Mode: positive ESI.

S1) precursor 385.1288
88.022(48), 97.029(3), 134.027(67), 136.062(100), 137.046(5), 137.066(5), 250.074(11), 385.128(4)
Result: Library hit: S-adenosylhomocysteine; C14H20N6O5S; [M+H]+; C(N)(CCSCC1OC(n2cnc3c(N)ncnc32)C(O)C1O)C(=O)O. (Nucleosides, nucleotides, and analogues / 5-deoxyribonucleosides). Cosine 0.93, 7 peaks. Eluted at 23 s.
Annotated peaks: 385.128 precursor; 137.046 C5H5N4O+; 136.062 C5H6N5+ protonated adenine; 134.027 C4H8NO2S+ (*SCCC(N)C(=O)O); 97.029 C5H5O2+; 88.022 C3H6NS+

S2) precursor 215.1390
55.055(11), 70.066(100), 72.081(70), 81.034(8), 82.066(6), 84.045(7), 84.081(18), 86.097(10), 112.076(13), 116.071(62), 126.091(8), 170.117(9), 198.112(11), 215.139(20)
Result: Ion C10H19N2O3+, likely [M+H]+ of C10H18N2O3; structure open. (p = 0.94). Eluted at 31 s.
Annotated peaks: 215.139 precursor; 198.112 C10H16NO3+; 170.117 C9H16NO2+; 126.091 C7H12NO+; 116.071 C5H10NO2+; 112.076 C6H10NO+; 86.097 C5H12N+; 84.081 C5H10N+; 84.045 C4H6NO+; 82.066 C5H8N+; 81.034 C5H5O+; 72.081 C4H10N+; 70.066 C4H8N+; 55.055 C4H7+

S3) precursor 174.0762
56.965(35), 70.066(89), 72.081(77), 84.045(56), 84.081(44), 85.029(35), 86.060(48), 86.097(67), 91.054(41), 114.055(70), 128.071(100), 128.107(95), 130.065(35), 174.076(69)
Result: Ion formula C7H12NO4+; adduct and structure open. (p = 0.98). Eluted at 36 s.
Possible structures for C7H11NO4 [M+H]+ (probability): CC(=O)C(=O)NCCCC(=O)O (in silico) (4%); 2-(ethylideneamino)pentanedioic acid, CC=NC(CCC(=O)O)C(=O)O (3%); 4-amino-5,6-dioxoheptanoic acid, CC(=O)C(=O)C(N)CCC(=O)O (3%); not listed (90%)
Annotated peaks: 174.076 precursor; 128.071 C6H10NO2+; 114.055 C5H8NO2+; 86.097 C5H12N+; 86.060 C4H8NO+; 85.029 C4H5O2+; 84.081 C5H10N+; 84.045 C4H6NO+; 72.081 C4H10N+; 70.066 C4H8N+

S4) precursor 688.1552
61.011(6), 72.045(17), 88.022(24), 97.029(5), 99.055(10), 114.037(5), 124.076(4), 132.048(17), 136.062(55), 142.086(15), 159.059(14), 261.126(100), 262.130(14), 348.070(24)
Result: [M+H]+ of C21H35N7O13P2S: 3'-Dephosphocoenzyme A, CC(C)(COP(=O)(O)OP(=O)(O)OCC1OC(n2cnc3c(N)ncnc32)C(O)C1O)C(O)C(=O)NCCC(=O)NCCS, or an isomer much like it. Likely class: Purine nucleotides. (p = 0.96). Eluted at 52 s.
Possible structures for C21H35N7O13P2S [M+H]+ (probability): 3'-Dephosphocoenzyme A, CC(C)(COP(=O)(O)OP(=O)(O)OCC1OC(n2cnc3c(N)ncnc32)C(O)C1O)C(O)C(=O)NCCC(=O)NCCS (48%); not listed (52%)
Annotated peaks: 159.059 C6H11N2OS+; 132.048 C5H10NOS+; 114.037 C5H8NS+; 99.055 C4H7N2O+; 97.029 C5H5O2+; 88.022 C3H6NS+; 72.045 C3H6NO+; 61.011 C2H5S+

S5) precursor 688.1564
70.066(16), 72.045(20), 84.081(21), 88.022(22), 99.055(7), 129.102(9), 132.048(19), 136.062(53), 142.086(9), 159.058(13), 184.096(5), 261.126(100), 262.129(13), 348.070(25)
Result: [M+H]+ of C21H35N7O13P2S: 3'-Dephosphocoenzyme A, CC(C)(COP(=O)(O)OP(=O)(O)OCC1OC(n2cnc3c(N)ncnc32)C(O)C1O)C(O)C(=O)NCCC(=O)NCCS, or an isomer much like it. Likely class: Purine nucleotides. (p = 0.94). Eluted at 118 s.
Possible structures for C21H35N7O13P2S [M+H]+ (probability): 3'-Dephosphocoenzyme A, CC(C)(COP(=O)(O)OP(=O)(O)OCC1OC(n2cnc3c(N)ncnc32)C(O)C1O)C(O)C(=O)NCCC(=O)NCCS (47%); not listed (53%)
Annotated peaks: 159.058 C6H11N2OS+; 132.048 C5H10NOS+; 129.102 C6H13N2O+; 99.055 C4H7N2O+; 88.022 C3H6NS+; 84.081 C5H10N+; 72.045 C3H6NO+; 70.066 C4H8N+

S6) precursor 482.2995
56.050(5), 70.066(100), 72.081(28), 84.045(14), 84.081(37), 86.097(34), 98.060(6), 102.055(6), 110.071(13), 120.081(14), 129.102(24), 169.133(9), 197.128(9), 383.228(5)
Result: Ion C23H40N5O6+, likely [M+H]+ of C23H39N5O6; structure open. Likely class: Polypeptides. (p = 0.90). Eluted at 134 s.
Possible structures for C23H39N5O6 [M+H]+ (probability): CC(NC(=O)C(NC(=O)C1CCCN1C(=O)C1CCCN1C(=O)C(N)C(C)C)C(C)C)C(=O)O (in silico) (17%); not listed (83%)
Annotated peaks: 383.228 C18H31N4O5+; 197.128 C10H17N2O2+; 169.133 C9H17N2O+; 129.102 C6H13N2O+; 120.081 C8H10N+; 110.071 C5H8N3+; 102.055 C4H8NO2+; 98.060 C5H8NO+; 86.097 C5H12N+; 84.081 C5H10N+; 84.045 C4H6NO+; 72.081 C4H10N+; 70.066 C4H8N+; 56.050 C3H6N+

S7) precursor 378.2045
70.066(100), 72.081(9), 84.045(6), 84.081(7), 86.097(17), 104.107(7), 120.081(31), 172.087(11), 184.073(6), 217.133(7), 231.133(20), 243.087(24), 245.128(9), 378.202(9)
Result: Ion C19H28N3O5+, likely [M+H]+ of C19H27N3O5; structure open. (p = 0.96). Eluted at 136 s.
Annotated peaks: 378.202 precursor; 231.133 C10H19N2O4+; 217.133 C13H17N2O+; 172.087 C10H10N3+; 120.081 C8H10N+; 104.107 C5H14NO+; 86.097 C5H12N+; 84.081 C5H10N+; 84.045 C4H6NO+; 72.081 C4H10N+; 70.066 C4H8N+

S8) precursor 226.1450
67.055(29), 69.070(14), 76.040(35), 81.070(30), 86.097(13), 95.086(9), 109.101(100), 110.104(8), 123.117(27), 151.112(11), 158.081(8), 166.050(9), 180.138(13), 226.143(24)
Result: Ion formula C12H20NO3+; adduct and structure open. Likely class: Carboxylic acids and derivatives. (p = 1.00). Eluted at 137 s.
Annotated peaks: 226.143 precursor; 180.138 C11H18NO+; 158.081 C7H12NO3+; 151.112 C10H15O+; 123.117 C9H15+; 109.101 C8H13+; 95.086 C7H11+; 86.097 C5H12N+; 81.070 C6H9+; 76.040 C2H6NO2+; 69.070 C5H9+; 67.055 C5H7+

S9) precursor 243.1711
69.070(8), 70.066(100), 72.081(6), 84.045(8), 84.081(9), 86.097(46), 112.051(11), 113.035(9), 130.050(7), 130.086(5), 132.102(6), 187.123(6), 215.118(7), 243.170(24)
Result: Ion C12H23N2O3+, likely [M+H]+ of C12H22N2O3; structure open. Likely class: Carboxylic acids and derivatives. (p = 0.88). Eluted at 137 s.
Annotated peaks: 243.170 precursor; 132.102 C6H14NO2+; 130.086 C6H12NO2+; 130.050 C5H8NO3+; 113.035 C4H5N2O2+; 86.097 C5H12N+; 84.081 C5H10N+; 84.045 C4H6NO+; 72.081 C4H10N+; 70.066 C4H8N+; 69.070 C5H9+

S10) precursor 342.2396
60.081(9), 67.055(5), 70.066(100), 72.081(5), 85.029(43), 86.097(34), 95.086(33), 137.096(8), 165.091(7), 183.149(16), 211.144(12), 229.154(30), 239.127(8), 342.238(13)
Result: Best ion formula, uncertain: C17H32N3O4+. (p = 0.75). Eluted at 138 s.
Annotated peaks: 342.238 precursor; 229.154 C11H21N2O3+; 211.144 C11H19N2O2+; 183.149 C10H19N2O+; 165.091 C10H13O2+; 137.096 C9H13O+; 95.086 C7H11+; 86.097 C5H12N+; 85.029 C4H5O2+; 72.081 C4H10N+; 70.066 C4H8N+; 67.055 C5H7+; 60.081 C3H10N+

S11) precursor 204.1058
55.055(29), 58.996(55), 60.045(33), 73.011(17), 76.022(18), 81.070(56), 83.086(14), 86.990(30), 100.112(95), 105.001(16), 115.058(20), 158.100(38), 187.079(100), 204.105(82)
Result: Ion C9H18NO2S+, likely [M+H]+ of C9H17NO2S; structure open. Likely class: Carboxylic acids and derivatives. (p = 0.99). Eluted at 141 s.
Possible structures for C9H17NO2S [M+H]+ (probability): 2-pentyl-1,3-thiazolidine-4-carboxylic acid, CCCCCC1NC(C(=O)O)CS1 (27%); 2-pentan-2-yl-1,3-thiazolidine-4-carboxylic acid, CCCC(C)C1NC(C(=O)O)CS1 (12%); CC(C)CCC1NC(C(=O)O)CS1 (in silico) (4%); CCC(C)CC1NC(C(=O)O)CS1 (in silico) (3%); not listed (54%)
Annotated peaks: 204.105 precursor; 187.079 C9H15O2S+; 158.100 C8H16NS+; 115.058 C6H11S+; 105.001 C3H5O2S+; 100.112 C6H14N+; 86.990 C3H3OS+; 83.086 C6H11+; 81.070 C6H9+; 76.022 C2H6NS+; 73.011 C3H5S+; 60.045 C2H6NO+; 58.996 C2H3S+; 55.055 C4H7+

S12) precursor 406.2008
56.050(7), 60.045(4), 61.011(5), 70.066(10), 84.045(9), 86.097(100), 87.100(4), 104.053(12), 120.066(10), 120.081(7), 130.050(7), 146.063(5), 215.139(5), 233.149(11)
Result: Ion C17H32N3O6S+, likely [M+H]+ of C17H31N3O6S; structure open. Likely class: Carboxylic acids and derivatives. (p = 0.96). Eluted at 145 s.
Possible structures for C17H31N3O6S [M+H]+ (probability): COC(=O)C(CO)NC(=O)C(CC(C)C)NC(=O)C(CCSC)NC(C)=O (in silico) (17%); not listed (83%)
Annotated peaks: 233.149 C10H21N2O4+; 215.139 C10H19N2O3+; 146.063 C6H12NOS+; 130.050 C5H8NO3+; 120.081 C8H10N+; 120.066 C4H10NO3+; 104.053 C4H10NS+; 86.097 C5H12N+; 84.045 C4H6NO+; 70.066 C4H8N+; 61.011 C2H5S+; 60.045 C2H6NO+; 56.050 C3H6N+

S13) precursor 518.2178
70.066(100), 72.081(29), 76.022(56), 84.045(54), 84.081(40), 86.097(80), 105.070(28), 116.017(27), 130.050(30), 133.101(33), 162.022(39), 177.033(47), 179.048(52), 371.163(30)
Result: Ion formula C22H36N3O9S+; adduct and structure open. (p = 0.95). Eluted at 145 s.
Annotated peaks: 179.048 C5H11N2O3S+; 177.033 C5H9N2O3S+; 133.101 C10H13+; 130.050 C5H8NO3+; 116.017 C4H6NOS+; 105.070 C8H9+; 86.097 C5H12N+; 84.081 C5H10N+; 84.045 C4H6NO+; 76.022 C2H6NS+; 72.081 C4H10N+; 70.066 C4H8N+

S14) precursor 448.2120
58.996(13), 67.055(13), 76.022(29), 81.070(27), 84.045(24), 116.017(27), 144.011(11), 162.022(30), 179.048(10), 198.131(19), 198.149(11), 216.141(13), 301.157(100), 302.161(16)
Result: Ion C19H34N3O7S+, likely [M+H]+ of C19H33N3O7S; structure open. (p = 0.90). Eluted at 146 s.
Possible structures for C19H33N3O7S [M+H]+ (probability): CCCCCCC(CC=O)SCC(NC(=O)CCC(N)C(=O)O)C(=O)NCC(=O)O (42%); CCCCCCCC(C=O)SCC(NC(=O)CCC(N)C(=O)O)C(=O)NCC(=O)O (in silico) (4%); not listed (54%)
Annotated peaks: 301.157 C14H25N2O3S+; 216.141 C11H22NOS+; 198.149 C11H20NO2+; 198.131 C11H20NS+; 179.048 C5H11N2O3S+; 162.022 C5H8NO3S+; 144.011 C5H6NO2S+; 116.017 C4H6NOS+; 84.045 C4H6NO+; 81.070 C6H9+; 76.022 C2H6NS+; 67.055 C5H7+; 58.996 C2H3S+

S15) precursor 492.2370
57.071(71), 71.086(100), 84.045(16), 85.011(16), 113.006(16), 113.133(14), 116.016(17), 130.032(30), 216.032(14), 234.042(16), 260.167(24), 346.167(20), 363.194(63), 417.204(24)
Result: Ion C21H38N3O8S+, likely [M+H]+ of C21H37N3O8S; structure open. Likely class: Carboxylic acids and derivatives. (p = 0.96). Eluted at 154 s.
Possible structures for C21H37N3O8S [M+H]+ (probability): CCCCC(CC)COC(=O)CCSCC(NC(=O)CCC(N)C(=O)O)C(=O)NCC(=O)O (in silico) (13%); CCCCCCCCOC(=O)CCSCC(NC(=O)CCC(N)C(=O)O)C(=O)NCC(=O)O (in silico) (4%); not listed (83%)
Annotated peaks: 417.204 C19H33N2O6S+; 363.194 C16H31N2O5S+; 260.167 C13H26NO2S+; 130.032 C5H8NOS+; 116.016 C4H6NOS+; 113.133 C8H17+; 113.006 C5H5OS+; 85.011 C4H5S+; 84.045 C4H6NO+; 71.086 C5H11+; 57.071 C4H9+

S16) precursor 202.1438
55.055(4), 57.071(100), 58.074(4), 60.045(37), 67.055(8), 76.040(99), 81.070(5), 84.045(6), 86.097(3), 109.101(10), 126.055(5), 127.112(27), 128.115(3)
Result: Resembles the [M+H]+ spectrum of C8-homoserine lactone (CCCCCCCC(=O)NC1CCOC1=O, m/z 228.1594); the precursor differs by -C2H2. Ion C10H20NO3+, neutral C10H19NO3. The link is tentative. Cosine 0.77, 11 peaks. Eluted at 155 s.
Annotated peaks: 127.112 C8H15O+; 109.101 C8H13+; 84.045 C4H6NO+; 76.040 C2H6NO2+; 67.055 C5H7+; 57.071 C4H9+; 55.055 C4H7+

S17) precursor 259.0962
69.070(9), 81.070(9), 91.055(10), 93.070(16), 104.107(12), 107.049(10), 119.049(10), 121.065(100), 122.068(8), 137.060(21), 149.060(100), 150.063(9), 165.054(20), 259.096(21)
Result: Ion formula C15H15O4+; adduct and structure open. Likely class: Stilbenes. (p = 1.00). Eluted at 159 s.
Annotated peaks: 259.096 precursor; 165.054 C9H9O3+; 149.060 C9H9O2+; 137.060 C8H9O2+; 121.065 C8H9O+; 119.049 C8H7O+; 107.049 C7H7O+; 93.070 C7H9+; 91.055 C7H7+; 81.070 C6H9+; 69.070 C5H9+

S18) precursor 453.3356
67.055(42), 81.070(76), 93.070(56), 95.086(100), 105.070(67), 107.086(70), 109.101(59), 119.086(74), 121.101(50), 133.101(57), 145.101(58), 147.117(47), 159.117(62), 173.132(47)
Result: Formula only (level 4): ion C30H45O3+; adduct uncertain. Eluted at 159 s.
Annotated peaks: 173.132 C13H17+; 159.117 C12H15+; 147.117 C11H15+; 145.101 C11H13+; 133.101 C10H13+; 121.101 C9H13+; 119.086 C9H11+; 109.101 C8H13+; 107.086 C8H11+; 105.070 C8H9+; 95.086 C7H11+; 93.070 C7H9+; 81.070 C6H9+; 67.055 C5H7+

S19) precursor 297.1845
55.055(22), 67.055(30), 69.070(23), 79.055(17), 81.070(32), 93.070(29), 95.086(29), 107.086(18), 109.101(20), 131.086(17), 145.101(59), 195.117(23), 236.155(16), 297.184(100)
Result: Precursor ion composition C20H25O2+; no structure assigned. Eluted at 160 s.
Annotated peaks: 297.184 precursor; 236.155 C18H20+•; 195.117 C15H15+; 145.101 C11H13+; 131.086 C10H11+; 109.101 C8H13+; 107.086 C8H11+; 95.086 C7H11+; 93.070 C7H9+; 81.070 C6H9+; 79.055 C6H7+; 69.070 C5H9+; 67.055 C5H7+; 55.055 C4H7+

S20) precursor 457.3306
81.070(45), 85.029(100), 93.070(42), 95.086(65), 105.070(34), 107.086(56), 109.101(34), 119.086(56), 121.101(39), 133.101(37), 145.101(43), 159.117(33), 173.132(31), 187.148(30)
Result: Ion formula C29H45O4+; adduct and structure open. (p = 1.00). Eluted at 163 s.
Annotated peaks: 187.148 C14H19+; 173.132 C13H17+; 159.117 C12H15+; 145.101 C11H13+; 133.101 C10H13+; 121.101 C9H13+; 119.086 C9H11+; 109.101 C8H13+; 107.086 C8H11+; 105.070 C8H9+; 95.086 C7H11+; 93.070 C7H9+; 85.029 C4H5O2+; 81.070 C6H9+

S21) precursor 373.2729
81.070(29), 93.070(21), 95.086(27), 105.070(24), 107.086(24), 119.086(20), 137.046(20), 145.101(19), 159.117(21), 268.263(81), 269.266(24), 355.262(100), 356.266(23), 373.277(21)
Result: Ion C24H37O3+, likely [M+H-2H2O]+ of C24H40O5; structure open. (p = 0.94). Eluted at 167 s.
Annotated peaks: 373.277 precursor; 355.262 C24H35O2+; 159.117 C12H15+; 145.101 C11H13+; 119.086 C9H11+; 107.086 C8H11+; 105.070 C8H9+; 95.086 C7H11+; 93.070 C7H9+; 81.070 C6H9+

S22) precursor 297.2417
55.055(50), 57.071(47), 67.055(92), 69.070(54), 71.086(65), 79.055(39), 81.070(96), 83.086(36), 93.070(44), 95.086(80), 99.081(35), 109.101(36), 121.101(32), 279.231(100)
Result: [M+H-H2O]+ of FA 18:1;O2, C18H34O4; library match, given at the level the spectrum supports. Eluted at 171 s.
Annotated peaks: 279.231 C18H31O2+; 121.101 C9H13+; 109.101 C8H13+; 99.081 C6H11O+; 95.086 C7H11+; 93.070 C7H9+; 83.086 C6H11+; 81.070 C6H9+; 79.055 C6H7+; 71.086 C5H11+; 69.070 C5H9+; 67.055 C5H7+; 57.071 C4H9+; 55.055 C4H7+

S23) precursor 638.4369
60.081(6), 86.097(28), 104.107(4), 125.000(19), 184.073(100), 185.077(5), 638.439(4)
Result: Ion formula C32H65NO9P+; adduct and structure open. Likely class: Glycerophospholipids. (p = 0.98). Eluted at 182 s.
Annotated peaks: 638.439 precursor; 184.073 C5H15NO4P+; 125.000 C2H6O4P+; 104.107 C5H14NO+; 86.097 C5H12N+; 60.081 C3H10N+

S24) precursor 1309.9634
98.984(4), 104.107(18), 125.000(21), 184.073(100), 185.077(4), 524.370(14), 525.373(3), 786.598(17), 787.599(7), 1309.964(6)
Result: Not annotated. Eluted at 184 s.

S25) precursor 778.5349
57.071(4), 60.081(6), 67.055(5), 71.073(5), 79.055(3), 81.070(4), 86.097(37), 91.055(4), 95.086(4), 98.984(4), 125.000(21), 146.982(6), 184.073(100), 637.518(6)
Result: Ion formula C44H77NO8P+; adduct and structure open. (p = 1.00). Eluted at 234 s.
Annotated peaks: 184.073 C5H15NO4P+; 125.000 C2H6O4P+; 86.097 C5H12N+; 81.070 C6H9+; 67.055 C5H7+; 60.081 C3H10N+

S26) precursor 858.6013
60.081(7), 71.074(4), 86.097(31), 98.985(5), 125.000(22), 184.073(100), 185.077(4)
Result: Ion C50H85NO8P+, likely [M+H]+ of C50H84NO8P; structure open. Likely class: Glycerophospholipids. (p = 0.99). Eluted at 238 s.
Annotated peaks: 184.073 C5H15NO4P+; 125.000 C2H6O4P+; 98.985 H4O4P+; 86.097 C5H12N+; 60.081 C3H10N+

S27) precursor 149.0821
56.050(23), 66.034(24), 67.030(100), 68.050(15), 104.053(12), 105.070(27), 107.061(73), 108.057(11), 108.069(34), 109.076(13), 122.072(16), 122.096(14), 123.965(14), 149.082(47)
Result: Ion formula C7H9N4+; adduct and structure open. (p = 0.97). Eluted at 286 s.
Annotated peaks: 149.082 precursor; 122.072 C6H8N3+; 109.076 C6H9N2+; 108.069 C6H8N2+•; 107.061 C6H7N2+; 68.050 C4H6N+; 67.030 C3H3N2+; 66.034 C4H4N+; 56.050 C3H6N+

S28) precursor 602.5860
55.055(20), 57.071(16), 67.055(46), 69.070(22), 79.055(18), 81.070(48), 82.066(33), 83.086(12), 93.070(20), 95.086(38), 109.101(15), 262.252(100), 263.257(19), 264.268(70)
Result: Ion formula C40H76NO2+; adduct and structure open. Likely class: Fatty Acyls. (p = 1.00). Eluted at 288 s.
Annotated peaks: 264.268 C18H34N+; 262.252 C18H32N+; 109.101 C8H13+; 95.086 C7H11+; 93.070 C7H9+; 83.086 C6H11+; 82.066 C5H8N+; 81.070 C6H9+; 79.055 C6H7+; 69.070 C5H9+; 67.055 C5H7+; 57.071 C4H9+; 55.055 C4H7+

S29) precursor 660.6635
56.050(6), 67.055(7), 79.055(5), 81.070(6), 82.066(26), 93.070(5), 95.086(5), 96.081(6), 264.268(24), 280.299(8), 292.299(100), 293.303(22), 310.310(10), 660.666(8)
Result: Ion formula C44H86NO2+; adduct and structure open. Likely class: Sphingolipids. (p = 0.99). Eluted at 292 s.
Annotated peaks: 660.666 precursor; 310.310 C20H40NO+; 292.299 C20H38N+; 280.299 C19H38N+; 264.268 C18H34N+; 96.081 C6H10N+; 95.086 C7H11+; 93.070 C7H9+; 82.066 C5H8N+; 81.070 C6H9+; 79.055 C6H7+; 67.055 C5H7+; 56.050 C3H6N+

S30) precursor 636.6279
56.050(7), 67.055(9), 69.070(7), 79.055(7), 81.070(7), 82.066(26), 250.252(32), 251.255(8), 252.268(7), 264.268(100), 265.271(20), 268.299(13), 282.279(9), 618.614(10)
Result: Lipid: Cer 41:1;O2 (C41H81NO3, [M+H]+). Eluted at 327 s.
Annotated peaks: 282.279 C18H36NO+; 268.299 C18H38N+; 264.268 C18H34N+; 252.268 C17H34N+; 250.252 C17H32N+; 82.066 C5H8N+; 81.070 C6H9+; 79.055 C6H7+; 69.070 C5H9+; 67.055 C5H7+; 56.050 C3H6N+

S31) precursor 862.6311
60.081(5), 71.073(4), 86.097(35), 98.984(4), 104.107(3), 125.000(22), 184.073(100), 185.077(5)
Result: Ion C50H89NO8P+, likely [M+H]+ of C50H88NO8P; structure open. Likely class: Glycerophospholipids. (p = 0.93). Eluted at 334 s.
Annotated peaks: 184.073 C5H15NO4P+; 125.000 C2H6O4P+; 86.097 C5H12N+; 60.081 C3H10N+

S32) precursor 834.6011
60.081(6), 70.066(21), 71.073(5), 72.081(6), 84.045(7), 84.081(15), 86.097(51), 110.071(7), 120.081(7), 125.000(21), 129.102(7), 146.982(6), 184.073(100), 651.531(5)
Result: Ion C48H85NO8P+, likely [M+H]+ of C48H84NO8P; structure open. (p = 0.95). Eluted at 346 s.
Annotated peaks: 184.073 C5H15NO4P+; 125.000 C2H6O4P+; 120.081 C8H10N+; 86.097 C5H12N+; 84.081 C5H10N+; 84.045 C4H6NO+; 72.081 C4H10N+; 70.066 C4H8N+; 60.081 C3H10N+

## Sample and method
Organism: Mus musculus
Instrument: Q Exactive Plus
Study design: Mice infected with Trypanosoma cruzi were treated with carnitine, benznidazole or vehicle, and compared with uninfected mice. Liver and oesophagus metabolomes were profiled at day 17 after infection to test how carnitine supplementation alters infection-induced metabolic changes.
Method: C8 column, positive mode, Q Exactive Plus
Treatment: uninfected, no treatment
Material: liver
Time: 17 days after infection
Strain: C3H/HeJ
Health: healthy
Project: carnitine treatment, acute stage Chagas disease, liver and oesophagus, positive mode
